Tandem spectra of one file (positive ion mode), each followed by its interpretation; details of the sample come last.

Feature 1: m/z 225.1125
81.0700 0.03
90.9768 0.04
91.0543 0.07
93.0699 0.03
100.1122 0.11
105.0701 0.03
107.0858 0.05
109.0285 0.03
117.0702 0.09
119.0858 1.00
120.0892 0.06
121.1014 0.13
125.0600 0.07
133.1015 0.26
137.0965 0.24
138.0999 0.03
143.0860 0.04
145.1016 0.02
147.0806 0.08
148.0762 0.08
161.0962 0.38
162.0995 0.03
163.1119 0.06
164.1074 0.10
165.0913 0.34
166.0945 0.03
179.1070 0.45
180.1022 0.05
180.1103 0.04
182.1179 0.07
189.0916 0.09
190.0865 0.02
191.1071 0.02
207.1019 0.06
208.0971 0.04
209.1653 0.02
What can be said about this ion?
The ion is C12H17O4+. It comes off at 2.7 min.
Fragment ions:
- 91.0543: C7H7+ (loss of C5H10O4)
- 107.0858: C8H11+ (loss of C4H6O4)
- 117.0702: C9H9+ (loss of C3H8O4)
- 119.0858: C9H11+ (loss of C3H6O4)
- 121.1014: C9H13+ (loss of C3H4O4)
- 125.0600: C7H9O2+ (loss of C5H8O2)
- 133.1015: C10H13+ (loss of C2H4O4)
- 137.0965: C9H13O+ (loss of C3H4O3)
- 147.0806: C10H11O+ (loss of C2H6O3)
- 161.0962: C11H13O+ (loss of CH2O2 + H2O)
- 163.1119: C11H15O+ (loss of CH2O3)
- 165.0913: C10H13O2+ (loss of C2H4O2)
- 179.1070: C11H15O2+ (loss of CH2O2)
- 189.0916: C12H13O2+ (loss of 2 H2O)
- 207.1019: C12H15O3+ (loss of H2O)

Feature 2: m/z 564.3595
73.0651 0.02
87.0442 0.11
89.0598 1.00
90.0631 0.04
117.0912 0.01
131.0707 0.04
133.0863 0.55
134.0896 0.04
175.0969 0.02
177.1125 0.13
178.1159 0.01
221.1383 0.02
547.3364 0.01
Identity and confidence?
dodecaethylene glycol, C24H50O13, [M+NH4]+, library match (level 2). SMILES OCCOCCOCCOCCOCCOCCOCCOCCOCCOCCOCCOCCO. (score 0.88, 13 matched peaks). It comes off at 2.7 min.
Fragment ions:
- 73.0651: C4H9O+
- 87.0442: C4H7O2+
- 89.0598: C4H9O2+ (*CCOCCO)
- 117.0912: C6H13O2+
- 131.0707: C6H11O3+
- 133.0863: C6H13O3+ (*CCOCCOCCO)
- 175.0969: C8H15O4+
- 177.1125: C8H17O4+ (*CCOCCOCCOCCO)
- 221.1383: C10H21O5+ (*CCOCCOCCOCCOCCO)

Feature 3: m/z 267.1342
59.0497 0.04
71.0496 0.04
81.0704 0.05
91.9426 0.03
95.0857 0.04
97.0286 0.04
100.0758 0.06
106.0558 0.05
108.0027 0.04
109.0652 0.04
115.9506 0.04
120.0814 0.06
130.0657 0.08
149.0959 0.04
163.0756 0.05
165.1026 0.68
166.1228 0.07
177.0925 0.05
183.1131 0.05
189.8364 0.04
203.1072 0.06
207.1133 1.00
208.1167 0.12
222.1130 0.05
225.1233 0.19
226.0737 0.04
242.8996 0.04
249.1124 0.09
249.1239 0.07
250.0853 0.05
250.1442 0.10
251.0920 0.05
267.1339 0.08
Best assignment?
Ion C13H19N2O4+, likely [M+H]+ of C13H18N2O4; structure open. It comes off at 2.7 min.
Fragment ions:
- 59.0497: C3H7O+
- 71.0496: C4H7O+ (loss of C9H12N2O3)
- 81.0704: C6H9+ (loss of C7H10N2O4)
- 95.0857: C7H11+ (loss of C6H8N2O4)
- 97.0286: C5H5O2+ (loss of C8H14N2O2)
- 100.0758: C5H10NO+ (loss of C8H9NO3)
- 109.0652: C7H9O+ (loss of C6H10N2O3)
- 120.0814: C8H10N+ (loss of C5H9NO4)
- 130.0657: C9H8N+ (loss of C4H11NO4)
- 149.0959: C10H13O+ (loss of C3H6N2O3)
- 163.0756: C10H11O2+ (loss of C3H8N2O2)
- 165.1026: C9H13N2O+ (loss of C4H6O3)
- 166.1228: C10H16NO+ (loss of C3H3NO3)
- 183.1131: C9H15N2O2+ (loss of C4H4O2)
- 207.1133: C11H15N2O2+ (loss of C2H4O2)
- 222.1130: C12H16NO3+ (loss of CH3NO)
- 225.1233: C11H17N2O3+ (loss of C2H2O)
- 249.1239: C13H17N2O3+ (loss of H2O)
- 267.1339: precursor

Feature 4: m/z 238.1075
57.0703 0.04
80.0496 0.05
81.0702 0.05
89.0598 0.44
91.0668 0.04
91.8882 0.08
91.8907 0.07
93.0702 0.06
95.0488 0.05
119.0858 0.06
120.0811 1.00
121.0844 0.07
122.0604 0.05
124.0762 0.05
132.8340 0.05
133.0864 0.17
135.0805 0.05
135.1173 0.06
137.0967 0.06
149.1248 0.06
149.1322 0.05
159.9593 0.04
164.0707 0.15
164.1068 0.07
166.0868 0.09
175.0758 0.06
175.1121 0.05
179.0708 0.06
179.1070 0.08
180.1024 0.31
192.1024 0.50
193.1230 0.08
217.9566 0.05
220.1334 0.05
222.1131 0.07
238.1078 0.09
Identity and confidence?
Ion C12H16NO4+, likely [M+H]+ of C12H15NO4; structure open. Class: Carboxylic acids and derivatives. It comes off at 2.8 min.
Ranked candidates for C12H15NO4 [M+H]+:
- 0.25 N-lactoyl-phenylalanine, CC(O)C(=O)NC(Cc1ccccc1)C(=O)O
- 0.75 other
Fragment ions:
- 57.0703: C4H9+ (loss of C8H7NO4)
- 80.0496: C5H6N+ (loss of C7H10O4)
- 81.0702: C6H9+ (loss of C6H7NO4)
- 89.0598: C4H9O2+ (loss of C8H7NO2)
- 93.0702: C7H9+ (loss of C5H7NO4)
- 95.0488: C6H7O+ (loss of C6H9NO3)
- 119.0858: C9H11+ (loss of C3H5NO4)
- 120.0811: C8H10N+ (loss of C4H6O4)
- 122.0604: C7H8NO+ (loss of C5H8O3)
- 124.0762: C7H10NO+ (loss of C5H6O3)
- 133.0864: C6H13O3+ (loss of C6H3NO)
- 135.0805: C9H11O+ (loss of C3H5NO3)
- 135.1173: C10H15+ (loss of C2HNO4)
- 137.0967: C9H13O+ (loss of C3H3NO3)
- 164.0707: C9H10NO2+ (loss of C3H6O2)
- 164.1068: C10H14NO+ (loss of C2H2O3)
- 166.0868: C9H12NO2+ (loss of C3H4O2)
- 175.0758: C11H11O2+ (loss of CH5NO2)
- 179.0708: C10H11O3+ (loss of C2H5NO)
- 179.1070: C11H15O2+ (loss of CHNO2)
- 180.1024: C10H14NO2+ (loss of C2H2O2)
- 192.1024: C11H14NO2+ (loss of CH2O2)
- 238.1078: precursor

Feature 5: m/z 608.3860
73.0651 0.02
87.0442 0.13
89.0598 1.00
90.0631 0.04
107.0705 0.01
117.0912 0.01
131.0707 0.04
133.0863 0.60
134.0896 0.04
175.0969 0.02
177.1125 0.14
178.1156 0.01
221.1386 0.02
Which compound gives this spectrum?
Tentative: HO-PEG13-OH (C26H54O14, [M+NH4]+), OCCOCCOCCOCCOCCOCCOCCOCCOCCOCCOCCOCCOCCO, or a close isomer. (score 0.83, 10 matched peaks). It comes off at 2.8 min.
Fragment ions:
- 73.0651: C4H9O+
- 87.0442: C4H7O2+
- 89.0598: C4H9O2+
- 117.0912: C6H13O2+
- 133.0863: C6H13O3+
- 177.1125: C8H17O4+
- 221.1386: C10H21O5+

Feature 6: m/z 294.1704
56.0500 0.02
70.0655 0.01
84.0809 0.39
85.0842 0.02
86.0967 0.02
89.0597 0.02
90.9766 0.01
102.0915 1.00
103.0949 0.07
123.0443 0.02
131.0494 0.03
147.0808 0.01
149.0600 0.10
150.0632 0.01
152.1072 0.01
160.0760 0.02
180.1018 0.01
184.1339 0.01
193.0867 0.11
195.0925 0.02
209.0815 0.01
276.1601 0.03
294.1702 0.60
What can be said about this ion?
The ion is C16H24NO4+. It comes off at 2.8 min.
Fragment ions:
- 84.0809: C5H10N+
- 102.0915: C5H12NO+ (loss of C11H12O3)
- 149.0600: C9H9O2+ (loss of C7H15NO2)
- 193.0867: C11H13O3+ (loss of C5H11NO)
- 294.1702: precursor

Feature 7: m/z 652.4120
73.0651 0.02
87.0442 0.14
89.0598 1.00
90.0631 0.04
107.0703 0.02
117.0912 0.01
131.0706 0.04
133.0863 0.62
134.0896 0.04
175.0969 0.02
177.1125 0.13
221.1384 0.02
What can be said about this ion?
[M+NH4]+ of C28H58O15. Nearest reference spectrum HO-PEG14-OH, OCCOCCOCCOCCOCCOCCOCCOCCOCCOCCOCCOCCOCCOCCO; the fit is partial, so an isomer is as likely. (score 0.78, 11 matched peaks). It comes off at 2.8 min.
Fragment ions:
- 73.0651: C4H9O+
- 87.0442: C4H7O2+
- 89.0598: C4H9O2+
- 117.0912: C6H13O2+
- 131.0706: C6H11O3+
- 133.0863: C6H13O3+
- 175.0969: C8H15O4+
- 177.1125: C8H17O4+
- 221.1384: C10H21O5+

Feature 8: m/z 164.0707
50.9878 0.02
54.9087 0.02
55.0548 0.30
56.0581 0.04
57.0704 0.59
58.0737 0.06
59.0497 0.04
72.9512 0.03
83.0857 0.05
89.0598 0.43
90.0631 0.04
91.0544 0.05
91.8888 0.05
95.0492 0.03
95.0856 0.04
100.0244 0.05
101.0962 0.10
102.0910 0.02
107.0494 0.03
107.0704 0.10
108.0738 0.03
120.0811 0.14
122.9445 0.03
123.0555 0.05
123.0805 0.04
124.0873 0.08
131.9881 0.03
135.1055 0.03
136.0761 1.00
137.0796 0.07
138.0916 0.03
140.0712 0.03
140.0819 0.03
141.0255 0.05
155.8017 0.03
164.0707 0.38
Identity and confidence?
The ion is C9H10NO2+. It comes off at 2.9 min.
Fragment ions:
- 55.0548: C4H7+ (loss of C5H3NO2)
- 91.0544: C7H7+ (loss of C2H3NO2)
- 120.0811: C8H10N+ (loss of CO2)
- 136.0761: C8H10NO+ (loss of CO)
- 164.0707: precursor

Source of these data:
Source: Homo sapiens
MS platform: Q Exactive
Preparation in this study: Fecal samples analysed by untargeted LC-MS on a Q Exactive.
Clinical group: inflammatory bowel disease
Material: feces
Data set: IBD Stool Samples Metabolomics
